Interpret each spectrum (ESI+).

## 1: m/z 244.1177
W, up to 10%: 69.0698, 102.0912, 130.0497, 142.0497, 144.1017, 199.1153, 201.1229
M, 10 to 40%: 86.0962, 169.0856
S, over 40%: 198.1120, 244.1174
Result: Composition C11H18NO5+; not identified further. Likely class: Carboxylic acids and derivatives. Confidence 1.00. tR 192 s.
Peak formulas, by exact mass: 69.0698 = C5H9+; 86.0962 = C5H12N+; 102.0912 = C5H12NO+; 130.0497 = C5H8NO3+; 142.0497 = C6H8NO3+; 144.1017 = C7H14NO2+; 169.0856 = C9H13O3+ (C2H5NO2 lost); 198.1120 = C10H16NO3+ (CH2O2 lost); 244.1174 = precursor

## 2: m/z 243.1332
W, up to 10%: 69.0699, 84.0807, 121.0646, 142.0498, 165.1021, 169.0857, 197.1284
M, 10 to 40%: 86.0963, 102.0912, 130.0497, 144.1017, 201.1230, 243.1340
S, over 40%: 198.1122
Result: Composition C11H19N2O4+; not identified further. Confidence 1.00. tR 189 s.
Peak formulas, by exact mass: 69.0699 = C5H9+; 84.0807 = C5H10N+; 86.0963 = C5H12N+; 102.0912 = C5H12NO+; 121.0646 = C8H9O+; 130.0497 = C5H8NO3+; 142.0498 = C6H8NO3+; 144.1017 = C7H14NO2+ (C4H5NO2 lost); 169.0857 = C9H13O3+ (C2H6N2O lost); 197.1284 = C10H17N2O2+ (CH2O2 lost); 198.1122 = C10H16NO3+ (CH3NO lost); 201.1230 = C9H17N2O3+ (C2H2O lost); 243.1340 = precursor

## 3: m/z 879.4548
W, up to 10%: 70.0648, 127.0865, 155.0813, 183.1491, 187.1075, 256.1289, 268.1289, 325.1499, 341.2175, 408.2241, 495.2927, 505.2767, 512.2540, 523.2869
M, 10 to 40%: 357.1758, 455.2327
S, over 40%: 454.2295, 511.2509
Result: Unknown. tR 191 s.

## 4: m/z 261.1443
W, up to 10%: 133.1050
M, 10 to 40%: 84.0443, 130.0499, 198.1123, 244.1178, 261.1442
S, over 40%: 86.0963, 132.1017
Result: Composition C11H21N2O5+; not identified further. Likely class: Carboxylic acids and derivatives. Confidence 1.00. tR 191 s.
Peak formulas, by exact mass: 84.0443 = C4H6NO+; 86.0963 = C5H12N+; 130.0499 = C5H8NO3+; 132.1017 = C6H14NO2+; 198.1123 = C10H16NO3+ (CH5NO2 lost); 244.1178 = C11H18NO5+ (NH3 lost); 261.1442 = precursor

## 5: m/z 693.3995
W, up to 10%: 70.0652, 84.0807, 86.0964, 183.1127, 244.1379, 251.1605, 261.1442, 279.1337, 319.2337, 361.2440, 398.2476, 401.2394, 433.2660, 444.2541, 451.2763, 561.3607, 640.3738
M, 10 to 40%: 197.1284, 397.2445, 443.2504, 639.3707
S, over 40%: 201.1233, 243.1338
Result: Likely formula C30H56N6O12 ([M+H]+, ion C30H57N6O12+). Likely class: Organooxygen compounds. Confidence 0.96. tR 191 s.
Peak formulas, by exact mass: 70.0652 = C4H8N+; 84.0807 = C5H10N+; 183.1127 = C9H15N2O2+; 197.1284 = C10H17N2O2+; 201.1233 = C9H17N2O3+; 243.1338 = C11H19N2O4+; 279.1337 = C14H19N2O4+; 319.2337 = C14H31N4O4+; 397.2445 = C19H33N4O5+; 401.2394 = C18H33N4O6+; 443.2504 = C20H35N4O7+; 451.2763 = C19H39N4O8+; 561.3607 = C25H49N6O8+; 639.3707 = C30H51N6O9+ (3 H2O lost)

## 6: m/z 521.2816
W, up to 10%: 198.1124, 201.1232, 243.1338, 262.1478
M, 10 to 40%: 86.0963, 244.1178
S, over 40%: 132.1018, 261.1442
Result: Composition C22H41N4O10+; not identified further. Likely class: Carboxylic acids and derivatives. Confidence 0.99. tR 192 s.
Peak formulas, by exact mass: 86.0963 = C5H12N+; 132.1018 = C6H14NO2+; 198.1124 = C10H16NO3+; 201.1232 = C9H17N2O3+; 243.1338 = C11H19N2O4+; 244.1178 = C11H18NO5+; 261.1442 = C11H21N2O5+

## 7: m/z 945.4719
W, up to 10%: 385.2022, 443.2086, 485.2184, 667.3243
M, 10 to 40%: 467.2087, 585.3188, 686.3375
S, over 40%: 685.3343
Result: Unassigned. tR 194 s.

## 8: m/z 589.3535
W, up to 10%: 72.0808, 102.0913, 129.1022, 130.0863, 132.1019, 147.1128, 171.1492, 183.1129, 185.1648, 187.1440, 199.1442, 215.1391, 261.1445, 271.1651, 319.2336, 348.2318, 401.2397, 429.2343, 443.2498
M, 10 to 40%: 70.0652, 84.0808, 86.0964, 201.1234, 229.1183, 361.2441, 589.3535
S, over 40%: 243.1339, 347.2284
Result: Likely formula C26H48N6O9 ([M+H]+, ion C26H49N6O9+). Likely class: Fatty Acyls. Confidence 0.92. tR 193 s.
Possible structures for C26H48N6O9 [M+H]+ (probability): CC(=O)N(O)CCCCCNC(=O)CCC(=O)N(O)CCCCCNC(=O)CCC(=O)N(O)CCCCCNC=O, p=15%; CC(=O)NCCCCN(O)C(=O)CCC(=O)NCCCCCN(O)C(=O)CCC(=O)NCCCCCN(O)C(C)=O (in silico), p=4%; CC(=O)N(O)CCCCCNC(=O)CCC(=O)N(O)CCCCCNC(=O)CCC(=O)NCCCCC(N)C(=O)O (in silico), p=3%; not listed, p=78%
Peak formulas, by exact mass: 70.0652 = C4H8N+; 72.0808 = C4H10N+; 84.0808 = C5H10N+; 86.0964 = C5H12N+; 129.1022 = C6H13N2O+; 130.0863 = C6H12NO2+; 132.1019 = C6H14NO2+; 147.1128 = C6H15N2O2+; 187.1440 = C9H19N2O2+; 199.1442 = C10H19N2O2+; 201.1234 = C9H17N2O3+; 215.1391 = C10H19N2O3+; 229.1183 = C10H17N2O4+; 243.1339 = C11H19N2O4+; 261.1445 = C11H21N2O5+; 271.1651 = C13H23N2O4+; 319.2336 = C14H31N4O4+; 347.2284 = C15H31N4O5+; 361.2441 = C16H33N4O5+; 401.2397 = C18H33N4O6+; 429.2343 = C19H33N4O7+; 589.3535 = precursor

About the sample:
Species: Micromonospora chokoriensis
MS platform: Q Exactive
Medium: A1 agar
Extract: Bligh and Dyer extraction, lower layer, methanol reconstituted
Method: Q Exactive
Data set: Micromonospora DesFerrioxamines
Tags: Micromonospora, Desferrioxamine, Ferrioxamine
MassIVE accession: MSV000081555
